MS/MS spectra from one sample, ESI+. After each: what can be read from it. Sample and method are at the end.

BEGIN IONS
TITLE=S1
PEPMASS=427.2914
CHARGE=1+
215.1390 999 C10H19N2O3+
232.1342 368 C14H18NO2+
169.1325 272
183.1471 240
211.1442 185 C11H19N2O2+
217.1095 185 C11H13N4O+
116.0699 164 C5H10NO2+
185.1646 158 C10H21N2O+
216.1440 157
197.1265 105
86.0983 102
169.0957 102
141.1051 88
213.1612 84 C11H21N2O2+
123.0824 77
187.1449 77 C9H19N2O2+
175.0829 76 C5H11N4O3+
233.1350 75
106.0657 70 C7H8N+
187.0789 64
189.1243 64 C8H17N2O3+
203.0989 60
136.0777 59
279.1339 57
187.1086 56 C8H15N2O3+
212.1478 56
157.0672 55
171.1500 55 C9H19N2O+
END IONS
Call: C21H39N4O5+; most likely C21H38N4O5 as [M+H]+. No structure assigned. (p = 0.93). tR 2.0 min.
Chance of each structure for C21H38N4O5 [M+H]+: CC(C)CC(NC(=O)C(N)C(C)C)C(=O)N1CCCC1C(=O)NC(C(=O)O)C(C)C 5%; CCC(C)C(NC(=O)C(N)C(C)C)C(=O)N1CCCC1C(=O)NC(C(=O)O)C(C)C (in silico) 4%; CC(C)CC(N)C(=O)NC(C(=O)N1CCCC1C(=O)NC(C(=O)O)C(C)C)C(C)C (in silico) 4%; other 87%

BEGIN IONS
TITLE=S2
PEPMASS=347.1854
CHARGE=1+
255.1749 999 C18H23O+
237.1646 943 C18H21+
301.1792 747 C19H25O3+
227.1796 564 C17H23+
147.0804 448 C10H11O+
283.1705 388 C19H23O2+
240.1506 372 C17H20O+•
107.0862 330 C8H11+
145.1006 302 C11H13+
238.1687 295
173.0971 258 C12H13O+
93.0708 230 C7H9+
157.1017 226 C12H13+
159.1155 224
181.1011 220 C14H13+
197.1318 196 C15H17+
128.0530 195
239.1786 195 C18H23+
171.1165 193 C13H15+
183.1166 187 C14H15+
209.1297 169
109.0659 163 C7H9O+
169.1004 155 C13H13+
133.1017 151 C10H13+
225.1334 148
133.0641 146 C9H9O+
109.1047 129
195.1167 129 C15H15+
END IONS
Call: The ion is C20H27O5+. (p = 0.99). tR 2.5 min.

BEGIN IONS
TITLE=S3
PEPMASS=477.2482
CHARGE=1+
255.2103 999 C19H27+
301.2158 381 C20H29O2+
199.1493 321 C15H19+
147.1169 243 C11H15+
159.1178 204 C12H15+
173.1310 169
193.1236 168 C12H17O2+
256.2137 165
302.2203 161
123.1184 136
161.1329 136 C12H17+
133.1022 122 C10H13+
205.1579 120 C14H21O+
185.1310 119
143.0834 111
109.1017 99 C8H13+
119.0835 96
283.2027 95
171.1161 94 C13H15+
187.1134 77
227.1805 77 C17H23+
165.0947 75
157.1008 73 C12H13+
265.1783 69
122.0264 68
135.1197 66
213.1647 64 C16H21+
253.1926 64
END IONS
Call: The ion is C26H37O8+. (p = 0.96). tR 2.5 min.

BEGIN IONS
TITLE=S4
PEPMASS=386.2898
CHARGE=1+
109.1011 999 C8H13+
386.2884 813 C21H40NO5+ (precursor)
183.1749 598 C12H23O+
95.0853 534 C7H11+
165.1634 454 C12H21+
144.1031 372
123.1168 315 C9H15+
110.1057 279
309.2034 206
97.0967 193
85.0290 182 C4H5O2+
93.0690 144 C7H9+
161.1306 140
109.0731 137
110.0715 124
189.1623 122
109.0595 120
133.1000 120
167.1059 120 C10H15O2+
149.1316 117
121.1029 115
147.1196 115
159.1065 111
81.0761 106
281.0672 106
266.1230 104
79.0497 102
173.1288 102
END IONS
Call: The ion is C21H40NO5+. (p = 0.91). tR 2.7 min.
Chance of each structure for C21H36O5 [M+NH4]+: COC(=O)C(C)C1CCC(C)(CCC2=C(C)C(OC)CCC2(C)C)OO1 12%; Carboprost, CCCCCC(C)(O)C=CC1C(O)CC(O)C1CC=CCCCC(=O)O 9%; other 79%

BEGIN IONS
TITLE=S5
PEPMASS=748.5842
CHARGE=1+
184.0741 999 C5H15NO4P+
605.5496 112 C39H73O4+
185.0777 104
606.5467 72 C38H72NO4+
165.1567 27
745.1784 26
97.1033 25
455.4138 24
155.0872 23
233.1511 23
95.0888 22
745.4991 22
109.9964 21
169.1354 21
121.1029 20
135.1172 20
331.1010 20
748.5870 20 C41H83NO8P+ (precursor)
END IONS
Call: [M+H]+ of PC 33:0, C41H82NO8P (rule-based lipid annotation). tR 6.7 min.

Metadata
Source: Mus musculus
Acquired on: impact
Genotype: ApoE knockout
Material: feces
Study: ApoE-Knockout Mice Hypoxia Antibiotics
Keywords: Fecal, Mouse, Hypoxia
